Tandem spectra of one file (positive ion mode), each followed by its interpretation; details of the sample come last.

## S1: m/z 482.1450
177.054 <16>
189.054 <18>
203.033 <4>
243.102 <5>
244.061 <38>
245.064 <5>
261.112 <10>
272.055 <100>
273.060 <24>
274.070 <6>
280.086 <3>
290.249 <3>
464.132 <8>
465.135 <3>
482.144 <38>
Peaks explained: 272.055 C14H10NO5+, 244.061 C13H10NO4+, 189.054 C11H9O3+. Likely formula C25H23NO9 ([M+H]+, ion C25H24NO9+). Estimated probability 0.93. It comes off at 5.4 min.

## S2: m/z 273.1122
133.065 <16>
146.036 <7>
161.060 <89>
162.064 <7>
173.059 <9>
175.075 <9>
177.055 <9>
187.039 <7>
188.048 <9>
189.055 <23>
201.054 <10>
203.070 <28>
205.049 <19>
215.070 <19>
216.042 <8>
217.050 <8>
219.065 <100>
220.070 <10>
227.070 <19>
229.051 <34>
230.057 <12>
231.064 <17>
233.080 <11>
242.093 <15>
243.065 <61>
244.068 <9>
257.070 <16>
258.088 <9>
Main product ions: 243.065 C14H11O4+, 219.065 C12H11O4+, 205.049 C11H9O4+, 203.070 C12H11O3+, 189.055 C11H9O3+, 161.060 C10H9O2+. The ion is C16H17O4+. Likely class: Coumarins and derivatives. Estimated probability 1.00. It comes off at 5.3 min.

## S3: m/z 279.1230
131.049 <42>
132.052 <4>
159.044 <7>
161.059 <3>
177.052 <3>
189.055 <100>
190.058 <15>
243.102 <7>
Assigned ions: 243.102 C15H15O3+, 189.055 C11H9O3+, 159.044 C10H7O2+, 131.049 C9H7O+. C15H18O5, seen as [M+H]+. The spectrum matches Meranzin, COc1ccc2ccc(=O)oc2c1CC(O)C(C)(C)O (MSI level 2). Belongs to Coumarins and derivatives. It comes off at 5.4 min.

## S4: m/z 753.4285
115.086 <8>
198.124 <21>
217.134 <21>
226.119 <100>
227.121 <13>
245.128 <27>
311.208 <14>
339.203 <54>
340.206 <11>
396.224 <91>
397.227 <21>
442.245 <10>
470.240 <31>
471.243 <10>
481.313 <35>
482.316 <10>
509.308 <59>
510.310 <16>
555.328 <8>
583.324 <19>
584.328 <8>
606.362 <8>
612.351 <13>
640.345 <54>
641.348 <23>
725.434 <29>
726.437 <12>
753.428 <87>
Likely formula C38H56N8O8 ([M+H]+, ion C38H57N8O8+). Likely class: Carboxylic acids and derivatives. Estimated probability 0.97. It comes off at 5.3 min.

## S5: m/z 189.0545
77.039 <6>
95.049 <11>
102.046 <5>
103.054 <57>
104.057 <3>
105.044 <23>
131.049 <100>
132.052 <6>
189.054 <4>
The ion is C11H9O3+. May be an in-source fragment. Estimated probability 0.99. It comes off at 5.4 min.

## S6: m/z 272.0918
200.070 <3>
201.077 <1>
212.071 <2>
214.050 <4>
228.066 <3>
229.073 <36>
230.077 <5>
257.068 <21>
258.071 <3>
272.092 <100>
Likely formula C15H13NO4 ([M+H]+, ion C15H14NO4+). Estimated probability 0.96. It comes off at 5.3 min.
Candidates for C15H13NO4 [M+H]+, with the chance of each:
  6,8-dimethoxy-3-methyl-9H-carbazole-1,4-dione, COc1cc(OC)c2[nH]c3c(c2c1)C(=O)C(C)=CC3=O, p=10%
  5,7-dimethoxy-3-methyl-9H-carbazole-1,4-dione, COc1cc(OC)c2c3c([nH]c2c1)C(=O)C=C(C)C3=O, p=7%
  3,6-dimethoxy-2-methyl-9H-carbazole-1,4-dione, COC1=C(C)C(=O)c2[nH]c3ccc(OC)cc3c2C1=O, p=4%
  8-hydroxy-3,7-dimethoxy-4-methylindeno[1,2-b]pyridin-5-one, COc1cc2c(cc1O)-c1ncc(OC)c(C)c1C2=O, p=3%
  none of these, p=76%

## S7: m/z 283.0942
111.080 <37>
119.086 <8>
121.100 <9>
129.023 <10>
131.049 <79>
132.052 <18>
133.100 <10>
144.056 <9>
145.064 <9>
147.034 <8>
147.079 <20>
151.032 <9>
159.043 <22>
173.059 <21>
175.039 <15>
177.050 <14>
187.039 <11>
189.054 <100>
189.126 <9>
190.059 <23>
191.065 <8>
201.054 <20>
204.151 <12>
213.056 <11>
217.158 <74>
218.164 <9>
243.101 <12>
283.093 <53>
Peaks explained: 189.054 C11H9O3+, 131.049 C9H7O+, 111.080 C7H11O+. Likely formula C15H16O4 ([M+Na]+, ion C15H16NaO4+). Likely class: Coumarins and derivatives. Estimated probability 0.98. It comes off at 5.3 min.
Candidates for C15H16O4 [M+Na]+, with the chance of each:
  Auraptenol, C=C(C)C(O)Cc1c(OC)ccc2ccc(=O)oc12, p=9%
  Meranzin, COc1ccc2ccc(=O)oc2c1CC1OC1(C)C, p=9%
  none of these, p=82%

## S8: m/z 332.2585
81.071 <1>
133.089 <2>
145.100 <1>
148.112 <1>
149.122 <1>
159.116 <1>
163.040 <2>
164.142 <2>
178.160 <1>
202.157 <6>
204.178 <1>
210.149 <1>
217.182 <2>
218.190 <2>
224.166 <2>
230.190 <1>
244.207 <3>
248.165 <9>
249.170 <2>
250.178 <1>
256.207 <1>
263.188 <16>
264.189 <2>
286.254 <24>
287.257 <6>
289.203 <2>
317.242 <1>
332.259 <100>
Main product ions: 286.254 C20H32N+, 248.165 C15H22NO2+, 218.190 C15H24N+. Likely formula C21H33NO2 ([M+H]+, ion C21H34NO2+). Estimated probability 0.95. It comes off at 5.5 min.

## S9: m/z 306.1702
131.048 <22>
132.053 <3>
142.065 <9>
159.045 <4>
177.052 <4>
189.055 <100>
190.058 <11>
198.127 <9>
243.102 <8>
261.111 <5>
Peaks explained: 189.055 C11H9O3+, 131.048 C9H7O+. The ion is C17H24NO4+. Likely class: Coumarins and derivatives. Estimated probability 1.00. It comes off at 5.4 min.

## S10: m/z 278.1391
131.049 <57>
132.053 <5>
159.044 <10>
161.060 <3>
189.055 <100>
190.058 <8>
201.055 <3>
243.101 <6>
Fragments: 189.055 C11H9O3+, 131.049 C9H7O+. Likely formula C15H16O4 ([M+NH4]+, ion C15H20NO4+). Likely class: Coumarins and derivatives. Estimated probability 0.99. It comes off at 5.3 min.
Candidates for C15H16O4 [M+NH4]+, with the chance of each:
  Isomeranzin, COc1ccc2ccc(=O)oc2c1CC(=O)C(C)C, p=14%
  Meranzin, COc1ccc2ccc(=O)oc2c1CC1OC1(C)C, p=7%
  none of these, p=79%

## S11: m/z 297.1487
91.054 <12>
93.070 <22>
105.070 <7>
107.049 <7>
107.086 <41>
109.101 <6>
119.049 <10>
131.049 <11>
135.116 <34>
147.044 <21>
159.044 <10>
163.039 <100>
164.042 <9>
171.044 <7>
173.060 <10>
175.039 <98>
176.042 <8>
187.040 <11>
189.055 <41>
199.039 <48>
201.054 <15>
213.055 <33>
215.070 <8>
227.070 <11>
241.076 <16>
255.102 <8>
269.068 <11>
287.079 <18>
Fragments: 199.039 C12H7O3+, 175.039 C10H7O3+, 163.039 C9H7O3+. The ion is C19H21O3+. Likely class: Prenol lipids. Estimated probability 1.00. It comes off at 5.2 min.

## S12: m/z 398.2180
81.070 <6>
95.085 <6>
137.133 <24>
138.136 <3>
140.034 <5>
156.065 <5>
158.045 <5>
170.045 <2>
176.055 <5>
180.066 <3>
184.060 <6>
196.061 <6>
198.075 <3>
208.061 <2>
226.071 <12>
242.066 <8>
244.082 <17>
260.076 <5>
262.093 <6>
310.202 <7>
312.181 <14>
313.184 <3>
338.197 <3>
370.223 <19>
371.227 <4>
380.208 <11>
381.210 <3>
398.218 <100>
Fragments: 370.223 C19H32NO6+, 137.133 C10H17+. The ion is C20H32NO7+. Estimated probability 0.91. It comes off at 5.4 min.

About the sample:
Source given for the study: food metagenome
Mass spectrometer: maXis
Preparation in this study: Standard ethanol extraction; C18 reversed-phase UHPLC; Bruker maXis Impact QTOF, positive polarity data-dependent LC-MS/MS.
Method: dilution 1x
Extract: ethanol
Title: GFOP - Food - Plate16 fruit/veg
